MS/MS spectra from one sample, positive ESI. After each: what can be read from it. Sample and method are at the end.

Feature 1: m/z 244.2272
57.070 = 7.8 C4H9+; 86.060 = 9.6 C4H8NO+; 100.076 = 22.3 C5H10NO+; 116.052 = 5.9; 194.947 = 6.3; 216.014 = 6.0; 226.217 = 100.0 C14H28NO+; 227.219 = 11.8; 244.227 = 50.0 precursor
Interpretation: Likely formula C14H29NO2 ([M+H]+, ion C14H30NO2+). It comes off at 4.5 min.

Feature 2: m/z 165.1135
59.061 = 7.0 C2H7N2+; 66.034 = 6.1 C4H4N+; 73.930 = 4.7; 83.060 = 25.3 C4H7N2+; 84.044 = 8.1; 107.060 = 47.6 C6H7N2+; 110.955 = 5.8; 123.081 = 10.2; 124.087 = 100.0 C6H10N3+; 125.071 = 5.7; 125.082 = 7.3 C5H9N4+; 148.087 = 59.3 C8H10N3+; 165.114 = 37.5 precursor
Interpretation: Composition C8H13N4+; not identified further. It comes off at 9.0 min.

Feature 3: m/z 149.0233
65.039 = 3.1 C5H5+; 93.034 = 2.9 C6H5O+; 93.070 = 2.4; 99.003 = 2.5; 105.033 = 20.2 C7H5O+; 105.963 = 3.3; 121.028 = 24.9 C7H5O2+; 121.039 = 3.9; 121.102 = 2.6; 122.019 = 12.6; 124.015 = 3.2 C6H4O3+•; 125.961 = 1.8; 126.972 = 5.7; 132.004 = 4.4; 139.062 = 1.7; 140.951 = 1.8; 149.023 = 100.0 precursor
Interpretation: Composition C8H5O3+; not identified further. It comes off at 5.0 min.

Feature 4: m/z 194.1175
58.066 = 24.6 C3H8N+; 59.977 = 3.9; 91.867 = 7.4; 120.069 = 4.6; 135.044 = 68.2 C8H7O2+; 137.060 = 5.2 C8H9O2+; 175.907 = 5.8; 194.116 = 100.0 precursor
Interpretation: Likely formula C11H15NO2 ([M+H]+, ion C11H16NO2+). It comes off at 9.1 min.
Structure candidates for C11H15NO2 [M+H]+, most likely first: 1,3-Benzodioxolylbutanamine, CCC(N)Cc1ccc2c(c1)OCO2, p=0.08 | CNC(C)Cc1cccc(C(=O)O)c1 (in silico), p=0.03 | 3-[[ethyl(methyl)amino]methyl]benzoic acid, CCN(C)Cc1cccc(C(=O)O)c1, p=0.03 | not listed, p=0.86

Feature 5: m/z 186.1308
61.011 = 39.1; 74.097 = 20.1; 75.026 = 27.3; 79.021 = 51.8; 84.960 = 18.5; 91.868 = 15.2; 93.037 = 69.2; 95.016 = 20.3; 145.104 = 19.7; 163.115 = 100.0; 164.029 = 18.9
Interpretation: Not annotated. It comes off at 4.2 min.

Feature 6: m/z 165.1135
53.950 = 5.9; 59.061 = 8.2 C2H7N2+; 62.982 = 8.8; 83.060 = 22.6 C4H7N2+; 83.938 = 5.9; 107.060 = 61.1 C6H7N2+; 115.964 = 13.5; 123.080 = 9.9; 124.087 = 100.0 C6H10N3+; 125.071 = 8.3; 125.083 = 8.7 C5H9N4+; 148.087 = 68.4 C8H10N3+; 165.113 = 47.1 precursor
Interpretation: Composition C8H13N4+; not identified further. It comes off at 8.5 min.

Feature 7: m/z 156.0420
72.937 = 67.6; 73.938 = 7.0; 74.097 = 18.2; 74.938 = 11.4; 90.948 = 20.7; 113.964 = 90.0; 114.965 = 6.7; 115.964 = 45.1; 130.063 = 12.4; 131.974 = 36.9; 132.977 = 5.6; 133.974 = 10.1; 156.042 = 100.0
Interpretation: Not annotated. It comes off at 2.1 min.

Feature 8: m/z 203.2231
58.066 = 8.6 C3H8N+; 72.081 = 9.3 C4H10N+; 84.081 = 5.1 C5H10N+; 84.960 = 21.8; 112.112 = 89.0; 129.139 = 100.0 C7H17N2+ (*CCCCNCCCN); 162.974 = 6.9; 180.983 = 7.9; 203.223 = 9.0 precursor
Interpretation: C10H26N4, seen as [M+H]+. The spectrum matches Spermine, NCCCNCCCCNCCCN (MSI level 2). Compound class: Organonitrogen compounds. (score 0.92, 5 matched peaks). It comes off at 2.4 min.

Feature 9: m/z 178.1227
58.066 = 22.6 C3H8N+; 82.984 = 3.9; 91.054 = 14.5 C7H7+; 98.984 = 19.1; 119.049 = 59.8 C8H7O+; 128.951 = 5.3; 154.942 = 13.3; 155.975 = 7.8; 172.953 = 41.6; 178.122 = 100.0 precursor
Interpretation: Composition C11H16NO+; not identified further. It comes off at 1.1 min.
Structure candidates for C11H16NO [M]+, most likely first: (2-formylphenyl)methyl-trimethylazanium, C[N+](C)(C)Cc1ccccc1C=O, p=0.24 | trimethyl(phenacyl)azanium, C[N+](C)(C)CC(=O)c1ccccc1, p=0.14 | (3-formylphenyl)methyl-trimethylazanium, C[N+](C)(C)Cc1cccc(C=O)c1, p=0.11 | (4-formylphenyl)methyl-trimethylazanium, C[N+](C)(C)Cc1ccc(C=O)cc1, p=0.05 | not listed, p=0.46

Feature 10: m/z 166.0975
83.060 = 14.6 C4H7N2+; 84.045 = 4.8 C4H6NO+; 107.049 = 6.4 C7H7O+; 107.060 = 22.2 C6H7N2+; 111.850 = 4.5; 115.964 = 7.4; 124.087 = 100.0 C6H10N3+; 125.071 = 10.5 C6H9N2O+; 125.082 = 11.8; 148.087 = 20.5 C8H10N3+; 166.097 = 44.2 precursor
Interpretation: Likely formula C8H11N3O ([M+H]+, ion C8H12N3O+). It comes off at 9.0 min.

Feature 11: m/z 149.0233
65.039 = 8.9 C5H5+; 67.935 = 9.0; 86.969 = 4.2; 93.034 = 3.6 C6H5O+; 93.070 = 3.9; 97.967 = 3.7; 99.003 = 9.2; 105.034 = 53.6 C7H5O+; 121.028 = 24.4 C7H5O2+; 121.101 = 10.0; 122.019 = 15.5; 124.015 = 8.8 C6H4O3+•; 126.972 = 13.2; 130.028 = 4.3; 132.004 = 5.1; 140.951 = 8.5; 149.023 = 100.0 precursor
Interpretation: Composition C8H5O3+; not identified further. It comes off at 5.8 min.

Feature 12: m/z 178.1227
53.992 = 4.2; 58.066 = 24.5 C3H8N+; 59.066 = 4.3; 73.020 = 4.3; 91.049 = 5.6; 91.054 = 18.8 C7H7+; 98.984 = 13.2; 119.049 = 60.9 C8H7O+; 148.179 = 4.5; 150.952 = 5.1; 154.942 = 10.9; 155.975 = 7.9; 172.953 = 34.2; 178.122 = 100.0 precursor
Interpretation: Composition C11H16NO+; not identified further. It comes off at 0.1 min.
Structure candidates for C11H16NO [M]+, most likely first: (2-formylphenyl)methyl-trimethylazanium, C[N+](C)(C)Cc1ccccc1C=O, p=0.24 | trimethyl(phenacyl)azanium, C[N+](C)(C)CC(=O)c1ccccc1, p=0.14 | (3-formylphenyl)methyl-trimethylazanium, C[N+](C)(C)Cc1cccc(C=O)c1, p=0.11 | (4-formylphenyl)methyl-trimethylazanium, C[N+](C)(C)Cc1ccc(C=O)cc1, p=0.05 | not listed, p=0.46

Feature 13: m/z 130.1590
57.070 = 23.5 C4H9+; 74.097 = 28.1 C4H12N+; 87.004 = 1.9; 130.159 = 100.0 precursor
Interpretation: Composition C8H20N+; not identified further. Likely class: Organonitrogen compounds. It comes off at 9.5 min.

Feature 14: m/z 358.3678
70.065 = 8.6 C4H8N+; 88.076 = 14.3 C4H10NO+; 123.005 = 6.5; 210.769 = 6.1; 358.367 = 100.0 precursor
Interpretation: Composition C22H48NO2+; not identified further. It comes off at 7.2 min.
Structure candidates for C22H47NO2 [M+H]+, most likely first: Stearyldiethanolamine, CCCCCCCCCCCCCCCCCCN(CCO)CCO, p=0.29 | not listed, p=0.71

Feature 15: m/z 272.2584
86.060 = 9.3 C4H8NO+; 100.076 = 19.8 C5H10NO+; 254.248 = 100.0 C16H32NO+; 255.251 = 8.9; 272.258 = 44.4 precursor
Interpretation: Likely formula C16H33NO2 ([M+H]+, ion C16H34NO2+). It comes off at 5.2 min.
Structure candidates for C16H33NO2 [M+H]+, most likely first: CCCCCCCCCCCCN1CCOC(O)C1 (in silico), p=0.11 | not listed, p=0.89

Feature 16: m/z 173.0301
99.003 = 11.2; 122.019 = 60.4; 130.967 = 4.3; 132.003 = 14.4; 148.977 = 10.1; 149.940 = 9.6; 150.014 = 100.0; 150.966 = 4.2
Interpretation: Not annotated. It comes off at 5.8 min.

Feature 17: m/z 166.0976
83.060 = 5.1 C4H7N2+; 84.045 = 4.1 C4H6NO+; 107.061 = 11.7 C6H7N2+; 124.087 = 100.0 C6H10N3+; 125.071 = 10.8 C6H9N2O+; 125.082 = 6.3; 148.087 = 12.6 C8H10N3+; 149.071 = 7.9 C8H9N2O+; 166.098 = 30.2 precursor
Interpretation: Composition C8H12N3O+; not identified further. It comes off at 11.7 min.

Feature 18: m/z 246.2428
50.076 = 1.6; 55.912 = 1.7; 57.070 = 2.6 C4H9+; 70.065 = 3.0; 88.076 = 13.3; 102.091 = 3.7; 106.086 = 6.3; 124.087 = 11.5; 152.134 = 1.8; 226.928 = 2.1; 228.232 = 8.6 C14H30NO+; 246.243 = 100.0 precursor
Interpretation: Composition C14H32NO2+; not identified further. Likely class: Fatty Acyls. It comes off at 4.3 min.

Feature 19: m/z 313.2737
55.055 = 5.0 C4H7+; 57.034 = 21.1 C3H5O+; 57.070 = 57.1 C4H9+; 67.055 = 10.3 C5H7+; 69.070 = 10.2 C5H9+; 71.086 = 49.9 C5H11+; 73.875 = 3.4; 81.070 = 18.4 C6H9+; 83.086 = 24.2 C6H11+; 85.097 = 4.0; 85.101 = 22.4 C6H13+; 95.085 = 28.5 C7H11+; 97.101 = 8.2 C7H13+; 103.075 = 5.3 C5H11O2+; 109.101 = 13.4 C8H13+; 123.117 = 9.6 C9H15+; 160.040 = 4.0; 257.247 = 11.1 C16H33O2+; 313.274 = 100.0 precursor
Interpretation: Composition C19H37O3+; not identified further. Likely class: Glycerolipids. It comes off at 7.8 min.

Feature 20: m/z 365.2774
69.937 = 6.4; 106.031 = 7.1; 126.052 = 61.1 C4H9NNaO2+; 216.227 = 7.8; 219.131 = 7.1; 240.232 = 47.6 C15H30NO+; 262.213 = 51.1 C15H29NNaO+; 307.272 = 56.7 C17H36N2NaO+; 308.276 = 11.5; 365.277 = 100.0 precursor
Interpretation: [M+Na]+ of C19H38N2O3: Lauramidopropyl betaine, CCCCCCCCCCCC(=O)NCCC[N+](C)(C)CC(=O)[O-], or an isomer much like it. Likely class: Carboxylic acids and derivatives. It comes off at 4.9 min.
Structure candidates for C19H38N2O3 [M+Na]+, most likely first: Lauramidopropyl betaine, CCCCCCCCCCCC(=O)NCCC[N+](C)(C)CC(=O)[O-], p=0.93 | not listed, p=0.07

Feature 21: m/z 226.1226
90.977 = 34.3; 91.054 = 100.0 C7H7+; 148.076 = 4.1 C9H10NO+; 181.101 = 8.4 C14H13+; 226.122 = 11.3 precursor
Interpretation: Composition C15H16NO+; not identified further. It comes off at 5.1 min.

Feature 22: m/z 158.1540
55.935 = 3.8; 57.070 = 12.8 C4H9+; 75.936 = 4.0; 76.933 = 3.3; 90.977 = 3.0; 97.007 = 2.4; 102.091 = 40.8 C5H12NO+; 106.992 = 2.7; 116.107 = 2.1 C6H14NO+; 116.962 = 2.6; 117.959 = 11.2; 125.003 = 9.6; 128.951 = 4.6; 135.945 = 4.1; 135.970 = 2.5; 146.962 = 1.9; 158.154 = 100.0 precursor
Interpretation: Likely formula C9H19NO ([M+H]+, ion C9H20NO+). It comes off at 4.9 min.

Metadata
Acquired on: Q Exactive
Method: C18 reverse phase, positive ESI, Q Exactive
Run type: blank
Study: ONR Primary Bile acids
Keywords: GNPS, Metabolomics, Bile acids
